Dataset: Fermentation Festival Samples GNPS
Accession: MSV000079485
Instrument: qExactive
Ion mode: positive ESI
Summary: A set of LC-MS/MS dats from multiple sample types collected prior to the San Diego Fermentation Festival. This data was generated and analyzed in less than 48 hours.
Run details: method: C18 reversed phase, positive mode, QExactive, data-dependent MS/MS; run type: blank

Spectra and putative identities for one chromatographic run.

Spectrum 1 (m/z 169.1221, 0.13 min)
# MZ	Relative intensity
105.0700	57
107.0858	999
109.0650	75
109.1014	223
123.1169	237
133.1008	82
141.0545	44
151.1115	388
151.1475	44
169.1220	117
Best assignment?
Tentative: Geranic acid (C10H16O2, [M+H]+), CC(C)=CCCC(C)=CC(=O)O, or a close isomer. Compound class: Prenol lipids.
Annotated peaks: 105.0700: C8H9+; 107.0858: C8H11+; 109.0650: C7H9O+; 109.1014: C8H13+; 123.1169: C9H15+; 133.1008: C10H13+; 151.1115: C10H15O+; 169.1220: C10H17O2+ precursor

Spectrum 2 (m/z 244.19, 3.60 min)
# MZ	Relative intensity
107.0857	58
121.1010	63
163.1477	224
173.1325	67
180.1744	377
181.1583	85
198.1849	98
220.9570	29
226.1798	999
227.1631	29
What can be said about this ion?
[M+H]+, C13H25NO3, CCCCCCCCCCC(=O)NCC(=O)O, N-Undecanoylglycine [level 2] The spectrum does not place double bonds or branches. (Carboxylic acids and derivatives).
Annotated peaks: 107.0857: C8H11+; 121.1010: C9H13+; 163.1477: C12H19+; 173.1325: C13H17+; 180.1744: C12H22N+; 181.1583: C12H21O+; 198.1849: C12H24NO+; 226.1798: C13H24NO2+

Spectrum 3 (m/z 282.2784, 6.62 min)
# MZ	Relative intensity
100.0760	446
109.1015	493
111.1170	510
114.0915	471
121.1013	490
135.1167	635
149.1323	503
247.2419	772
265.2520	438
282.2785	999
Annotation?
Tentative: FA 18:1 amide (C18H35NO, [M+H]+). Compound class: fatty acid amide.
Annotated peaks: 100.0760: C5H10NO+; 109.1015: C8H13+; 111.1170: C8H15+; 114.0915: C6H12NO+; 121.1013: C9H13+; 135.1167: C10H15+; 149.1323: C11H17+; 247.2419: C18H31+; 265.2520: C18H33O+; 282.2785: C18H36NO+ precursor

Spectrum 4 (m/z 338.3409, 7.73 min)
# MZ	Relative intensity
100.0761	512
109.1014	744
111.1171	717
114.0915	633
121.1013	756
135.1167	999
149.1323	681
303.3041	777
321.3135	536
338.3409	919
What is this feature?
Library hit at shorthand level: FA 22:1 amide | C22H43NO | [M+H]+. Compound class: fatty acid amide.
Annotated peaks: 100.0761: C5H10NO+; 109.1014: C8H13+; 111.1171: C8H15+; 114.0915: C6H12NO+; 121.1013: C9H13+; 135.1167: C10H15+; 149.1323: C11H17+; 303.3041: C22H39+; 321.3135: C22H41O+; 338.3409: C22H44NO+ precursor
